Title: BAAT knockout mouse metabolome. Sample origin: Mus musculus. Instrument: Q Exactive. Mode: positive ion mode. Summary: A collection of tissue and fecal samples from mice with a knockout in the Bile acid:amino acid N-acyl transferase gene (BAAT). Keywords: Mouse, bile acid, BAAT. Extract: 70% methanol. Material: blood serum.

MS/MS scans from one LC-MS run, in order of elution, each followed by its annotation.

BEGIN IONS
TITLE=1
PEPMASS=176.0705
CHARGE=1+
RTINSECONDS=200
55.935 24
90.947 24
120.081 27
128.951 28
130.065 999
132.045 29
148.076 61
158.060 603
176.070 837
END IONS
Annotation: Likely formula C10H9NO2 ([M+H]+, ion C10H10NO2+). Confidence 0.95.
Peaks:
  m/z 176.070 C10H10NO2+ (precursor)
  m/z 158.060 C10H8NO+ loss of H2O
  m/z 148.076 C9H10NO+ loss of CO
  m/z 130.065 C9H8N+ loss of CH2O2

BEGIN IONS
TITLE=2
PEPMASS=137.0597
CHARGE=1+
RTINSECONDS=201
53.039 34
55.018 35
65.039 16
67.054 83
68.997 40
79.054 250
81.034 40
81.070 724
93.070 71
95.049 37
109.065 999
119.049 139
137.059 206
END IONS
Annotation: Level 3: related to the [M+H]+ ion of 4-Methylcatechol, Cc1ccc(O)c(O)c1, with +C (+12.0000 Da). (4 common, 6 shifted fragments) That gives C8H8O2 ([M+H]+).
Peaks:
  m/z 137.059 C8H9O2+ (precursor)
  m/z 119.049 C8H7O+ loss of H2O
  m/z 109.065 C7H9O+ loss of CO
  m/z 95.049 C6H7O+ loss of C2H2O
  m/z 93.070 C7H9+ loss of CO2
  m/z 81.070 C6H9+ loss of C2O2
  m/z 81.034 C5H5O+ loss of C3H4O
  m/z 79.054 C6H7+ loss of C2H2O2
  m/z 68.997 C3HO2+ loss of C5H8
  m/z 67.054 C5H7+ loss of C3H2O2
  m/z 65.039 C5H5+ loss of C3H4O2
  m/z 55.018 C3H3O+ loss of C5H6O
  m/z 53.039 C4H5+ loss of C4H4O2

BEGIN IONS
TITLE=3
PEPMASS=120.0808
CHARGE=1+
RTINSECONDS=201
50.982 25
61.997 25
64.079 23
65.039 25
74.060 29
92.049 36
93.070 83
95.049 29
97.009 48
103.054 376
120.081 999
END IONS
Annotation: Composition C8H10N+; not identified further. Confidence 1.00.
Peaks:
  m/z 120.081 C8H10N+ (precursor)
  m/z 103.054 C8H7+ loss of NH3
  m/z 93.070 C7H9+ loss of HCN
  m/z 92.049 C6H6N+ loss of C2H4
  m/z 65.039 C5H5+ loss of C3H5N

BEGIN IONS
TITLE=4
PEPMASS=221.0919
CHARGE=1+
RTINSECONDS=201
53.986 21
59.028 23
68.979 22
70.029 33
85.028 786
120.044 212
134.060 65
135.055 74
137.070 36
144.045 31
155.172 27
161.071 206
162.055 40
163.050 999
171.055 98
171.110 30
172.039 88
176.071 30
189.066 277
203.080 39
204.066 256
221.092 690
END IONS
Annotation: Likely formula C11H12N2O3 ([M+H]+, ion C11H13N2O3+). Confidence 0.88.
Peaks:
  m/z 221.092 C11H13N2O3+ (precursor)
  m/z 204.066 C11H10NO3+ loss of NH3
  m/z 189.066 C10H9N2O2+ loss of CH4O
  m/z 172.039 C10H6NO2+ loss of CH7NO
  m/z 171.055 C10H7N2O+ loss of CH6O2
  m/z 163.050 C8H7N2O2+ loss of C3H6O
  m/z 162.055 C9H8NO2+ loss of C2H5NO
  m/z 161.071 C9H9N2O+ loss of C2H4O2
  m/z 135.055 C7H7N2O+ loss of C4H6O2
  m/z 134.060 C8H8NO+ loss of C3H5NO2
  m/z 120.044 C7H6NO+ loss of C4H7NO2
  m/z 85.028 C4H5O2+ loss of C7H8N2O

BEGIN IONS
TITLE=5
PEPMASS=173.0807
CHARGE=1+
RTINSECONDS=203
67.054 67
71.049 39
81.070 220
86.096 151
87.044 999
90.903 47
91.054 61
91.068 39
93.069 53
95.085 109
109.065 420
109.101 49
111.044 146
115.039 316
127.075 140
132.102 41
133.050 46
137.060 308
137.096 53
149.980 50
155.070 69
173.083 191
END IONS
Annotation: Level 4: C8H13O4+.
Peaks:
  m/z 173.083 C8H13O4+ (precursor)
  m/z 155.070 C8H11O3+ loss of H2O
  m/z 137.060 C8H9O2+ loss of 2 H2O
  m/z 133.050 C5H9O4+ loss of C3H4
  m/z 127.075 C7H11O2+ loss of CH2O2
  m/z 115.039 C5H7O3+ loss of C3H6O
  m/z 111.044 C6H7O2+ loss of C2H6O2
  m/z 109.065 C7H9O+ loss of CH2O2 + H2O
  m/z 95.085 C7H11+ loss of CH2O4
  m/z 93.069 C7H9+ loss of CH4O4
  m/z 91.054 C7H7+ loss of CH6O4
  m/z 87.044 C4H7O2+ loss of C4H6O2
  m/z 81.070 C6H9+ loss of C2H4O4
  m/z 67.054 C5H7+ loss of C3H6O4

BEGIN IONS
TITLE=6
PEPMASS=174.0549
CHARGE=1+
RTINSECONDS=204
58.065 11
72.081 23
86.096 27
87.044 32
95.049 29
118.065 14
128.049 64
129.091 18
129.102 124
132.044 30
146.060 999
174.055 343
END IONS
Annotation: Composition C10H8NO2+; not identified further. Confidence 1.00.
Peaks:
  m/z 174.055 C10H8NO2+ (precursor)
  m/z 146.060 C9H8NO+ loss of CO
  m/z 128.049 C9H6N+ loss of CH2O2

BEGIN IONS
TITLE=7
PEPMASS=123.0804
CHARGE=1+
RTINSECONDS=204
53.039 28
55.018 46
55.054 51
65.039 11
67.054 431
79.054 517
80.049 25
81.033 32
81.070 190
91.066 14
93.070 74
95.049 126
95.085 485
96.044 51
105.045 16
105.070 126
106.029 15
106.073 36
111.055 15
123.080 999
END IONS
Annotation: Composition C8H11O+; not identified further. Confidence 1.00.
Peaks:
  m/z 123.080 C8H11O+ (precursor)
  m/z 105.070 C8H9+ loss of H2O
  m/z 95.085 C7H11+ loss of CO
  m/z 95.049 C6H7O+ loss of C2H4
  m/z 93.070 C7H9+ loss of CH2O
  m/z 81.070 C6H9+ loss of C2H2O
  m/z 81.033 C5H5O+ loss of C3H6
  m/z 79.054 C6H7+ loss of C2H4O
  m/z 67.054 C5H7+ loss of C3H4O
  m/z 55.054 C4H7+ loss of C4H4O
  m/z 55.018 C3H3O+ loss of C5H8
  m/z 53.039 C4H5+ loss of C4H6O

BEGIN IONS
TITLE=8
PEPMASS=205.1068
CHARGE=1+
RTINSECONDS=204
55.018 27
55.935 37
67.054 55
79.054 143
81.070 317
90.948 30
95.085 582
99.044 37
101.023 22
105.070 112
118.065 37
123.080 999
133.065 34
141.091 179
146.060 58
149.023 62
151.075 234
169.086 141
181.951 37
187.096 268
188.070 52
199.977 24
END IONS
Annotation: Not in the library, but it fragments like Hydroxysebacic acid (O=C(O)CCCCCCC(O)CC(=O)O) offset by -14.0157 = -CH2. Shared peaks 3, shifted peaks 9. So [M+H]+ of C9H16O5. The scaffold is a hypothesis.
Peaks:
  m/z 187.096 C9H15O4+ loss of H2O
  m/z 169.086 C9H13O3+ loss of 2 H2O
  m/z 151.075 C9H11O2+ loss of 3 H2O
  m/z 141.091 C8H13O2+ loss of CH2O2 + H2O
  m/z 133.065 C9H9O+ loss of H8O4
  m/z 123.080 C8H11O+ loss of CH6O4
  m/z 105.070 C8H9+ loss of CH8O5
  m/z 101.023 C4H5O3+ loss of C5H12O2
  m/z 99.044 C5H7O2+ loss of C4H10O3
  m/z 95.085 C7H11+ loss of C2H6O5
  m/z 81.070 C6H9+ loss of C3H8O5
  m/z 79.054 C6H7+ loss of C3H10O5
  m/z 67.054 C5H7+ loss of C4H10O5
  m/z 55.018 C3H3O+ loss of C6H14O4
